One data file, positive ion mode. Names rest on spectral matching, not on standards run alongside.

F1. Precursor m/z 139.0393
93.034 19 C6H5O+ (loss of CH2O2)
111.013 11
111.025 12
111.045 30 C6H7O2+ (loss of CO)
111.098 2
122.023 6
139.038 100 C7H7O3+ (precursor)
-> C7H7O3+; most likely C7H6O3 as [M+H]+. No structure assigned. Eluted at 83 s.
Candidates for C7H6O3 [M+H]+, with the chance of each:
26% 3,4-Dihydroxybenzaldehyde, O=Cc1ccc(O)c(O)c1
6% 2,5-Dihydroxybenzaldehyde, O=Cc1cc(O)ccc1O
4% 2,4-Dihydroxybenzaldehyde, O=Cc1ccc(O)cc1O
64% not listed

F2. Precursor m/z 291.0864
105.031 3
123.045 44 C7H7O2+ (loss of C8H8O4)
124.047 5
139.001 6
139.039 91 C7H7O3+ (loss of C8H8O3)
140.039 7
147.044 11 C9H7O2+ (loss of C6H8O4)
148.039 2
151.040 2 C8H7O3+ (loss of C7H8O3)
153.056 3
161.062 2
163.038 6 C9H7O3+ (loss of C6H8O3)
165.055 42 C9H9O3+ (loss of C6H6O3)
166.047 2
166.058 2
179.069 6 C10H11O3+ (loss of C5H4O3)
180.072 3
189.053 3 C11H9O3+ (loss of C4H6O3)
207.064 16 C11H11O4+ (loss of C4H4O2)
249.073 3
273.058 2
291.086 100 C15H15O6+ (precursor)
-> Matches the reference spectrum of epicatechin. Formula C15H14O6, ion [M+H]+, structure Oc1cc(O)c2c(c1)OC(c1ccc(O)c(O)c1)C(O)C2. Ambiguous: 3`,4,4`,5,7-Pentahydroxyflavan (Oc1cc(O)c2c(c1)OC(c1ccc(O)c(O)c1)CC2O) fits too. Class: Flavonoids. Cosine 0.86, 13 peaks. Eluted at 123 s.

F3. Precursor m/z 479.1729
115.038 11 C5H7O3+
133.049 13 C5H9O4+
167.070 21 C9H11O3+
178.061 8
185.080 100 C9H13O4+
186.081 9
194.056 21
195.058 9
197.082 41 C10H13O4+
209.081 91 C11H13O4+
210.083 12
221.078 13
227.092 82 C11H15O5+
235.096 9
251.088 22
263.086 19
281.101 72 C14H17O6+ (loss of C6H14O7)
282.108 11
293.101 7
299.110 24 C14H19O7+ (loss of C6H12O6)
311.109 17
317.123 23
-> [M+H]+ of C20H30O13. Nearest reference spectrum Kelampayoside A, COc1cc(OC2OC(COC3OCC(O)(CO)C3O)C(O)C(O)C2O)cc(OC)c1OC; the fit is partial, so an isomer is as likely. Belongs to Organooxygen compounds. Eluted at 136 s.

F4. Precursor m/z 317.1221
105.034 10 C7H5O+
149.059 100 C9H9O2+ (loss of C5H12O6)
150.064 14
167.073 13
178.054 8
182.057 14
185.081 11 C9H13O4+ (loss of C5H8O4)
194.055 25
195.060 13
197.081 52 C10H13O4+ (loss of C4H8O4)
209.080 91 C11H13O4+ (loss of C3H8O4)
210.086 13
223.097 7 C12H15O4+ (loss of C2H6O4)
227.091 51 C11H15O5+ (loss of C3H6O3)
228.098 7
235.092 7
251.056 9 C12H11O6+ (loss of C2H10O2)
251.093 26 C13H15O5+ (loss of CH6O3)
263.093 32 C14H15O5+ (loss of 3 H2O)
281.099 67 C14H17O6+ (loss of 2 H2O)
282.093 14
299.107 15
-> The ion is C14H21O8+. Possibly formed in the source. Eluted at 137 s.

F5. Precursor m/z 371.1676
124.089 6
135.098 9
150.088 8
183.066 6 C9H11O4+ (loss of C7H17NaO4)
185.122 7
195.099 14 C9H16NaO3+ (loss of C7H12O5)
197.081 100 C10H13O4+ (loss of C6H15NaO4)
198.077 16
199.084 16
199.103 8
211.096 14
233.082 6 C13H13O4+ (loss of C3H15NaO4)
249.060 6
249.158 6
253.065 7
262.048 8
279.065 6
295.117 8
328.086 7
369.124 16
369.188 8
369.230 16
-> The ion is C16H28NaO8+. This ion alone may not settle the call. Eluted at 160 s.

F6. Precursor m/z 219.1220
95.085 5 C7H11+ (loss of C3H8O5)
97.064 3
105.032 5 C7H5O+ (loss of C3H14O4)
109.081 6
109.102 15 C8H13+ (loss of C2H6O5)
110.111 3
119.085 4
121.082 3
137.087 3
149.056 4
155.017 3
155.107 22 C9H15O2+ (loss of CH2O2 + H2O)
173.118 100 C9H17O3+ (loss of CH2O2)
174.081 5
174.122 5
183.105 3
183.137 3
183.994 3
200.982 4
201.110 11
214.981 2
216.180 3
-> C10H19O5+; most likely C10H18O5 as [M+H]+. No structure assigned. Eluted at 171 s.
Candidates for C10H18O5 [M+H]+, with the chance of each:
29% 2-Hydroxydecanedioic acid, O=C(O)CCCCCCCC(O)C(=O)O
71% not listed

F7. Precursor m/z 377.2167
97.104 6
125.098 7 C8H13O+
171.103 16 C9H15O3+
189.112 100 C9H17O4+ (loss of C9H16O4)
190.114 12
-> The ion is C18H33O8+. Class: Fatty Acyls. Eluted at 188 s.

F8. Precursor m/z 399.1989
167.068 4
180.081 4
181.053 4
181.085 2
185.119 2
204.052 3
210.999 3
211.094 100 C9H16NaO4+ (loss of C9H16O4)
212.063 4
212.101 13
213.099 3
233.074 6
247.026 2
247.086 5
247.118 3
263.082 3
264.090 3
327.121 2
329.948 2
337.137 2
397.117 5
397.184 5
-> The ion is C18H32NaO8+. This ion alone may not settle the call. Eluted at 188 s.

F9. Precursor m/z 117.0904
75.045 1 C3H7O2+ (loss of C3H6)
83.051 1
87.043 2 C4H7O2+ (loss of C2H6)
89.059 12 C4H9O2+ (loss of C2H4)
90.061 3
99.082 1 C6H11O+ (loss of H2O)
117.091 100 C6H13O2+ (precursor)
-> C6H13O2+; most likely C6H12O2 as [M+H]+. No structure assigned. Class: Fatty Acyls. Eluted at 206 s.
Candidates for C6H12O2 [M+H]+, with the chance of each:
37% hexanoate, CCCCCC(=O)O
7% 4-Methylvaleric acid, CC(C)CCC(=O)O
4% 2-Methylvaleric Acid, CCCC(C)C(=O)O
3% 2,2-dimethylbutyric acid, CCC(C)(C)C(=O)O
3% 2-ethylbutyric acid, CCC(CC)C(=O)O
46% not listed

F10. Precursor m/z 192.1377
103.055 1
105.051 4
105.070 28 C8H9+ (loss of C4H9NO)
106.071 3
113.055 1
122.097 18 C8H12N+ (loss of C4H6O)
148.092 1
155.081 1
160.997 1
173.070 1
192.137 100 C12H18NO+ (precursor)
-> C12H18NO+; most likely C12H17NO as [M+H]+. No structure assigned. Eluted at 230 s.
Candidates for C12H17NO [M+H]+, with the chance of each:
24% N-Phenethylisobutyramide, CC(C)C(=O)NCCc1ccccc1
13% C4 0 N-Acyl 2-phenylethylamine, CCCC(=O)NCCc1ccccc1
63% not listed

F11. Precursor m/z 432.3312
93.071 1
132.066 16 C5H10NO3+
133.073 1
137.097 1
150.074 2
233.080 1
235.062 1
258.096 1
258.215 1
261.088 2
261.112 1
300.297 1
302.195 3 C15H28NO5+ (loss of C8H18O)
312.290 3 C19H38NO2+ (loss of C4H8O4)
371.314 1
396.303 2
397.313 2
414.320 33 C23H44NO5+ (loss of H2O)
415.255 1
415.330 8
430.302 1
432.331 100 C23H46NO6+ (precursor)
-> Best formula C23H45NO6 as [M+H]+; not identified further. Eluted at 271 s.

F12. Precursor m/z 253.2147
91.052 5
95.087 9 C7H11+ (loss of C9H18O2)
97.100 17 C7H13+ (loss of C9H16O2)
107.086 5 C8H11+ (loss of C8H18O2)
109.103 9 C8H13+ (loss of C8H16O2)
111.117 12 C8H15+ (loss of C8H14O2)
123.082 5 C8H11O+ (loss of C8H18O)
125.133 7 C9H17+ (loss of C7H12O2)
129.091 6 C7H13O2+ (loss of C9H16)
135.119 11 C10H15+ (loss of C6H14O2)
147.118 4
151.111 10 C10H15O+ (loss of C6H14O)
161.131 7
165.120 9
169.119 6
179.143 10 C12H19O+ (loss of C4H10O)
193.162 5
193.192 17
217.195 49 C16H25+ (loss of 2 H2O)
235.207 100 C16H27O+ (loss of H2O)
236.212 14
253.213 31
-> The ion is C16H29O2+. Eluted at 333 s.

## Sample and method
Source: Homo sapiens
Mass spectrometer: maXis
Sample metadata: method: reverse phase C18, positive ESI, maXis II; clinical group: deceased; extract: 80% methanol; treatment: decomposition of donor body outdoors; material: skin swab
Dataset: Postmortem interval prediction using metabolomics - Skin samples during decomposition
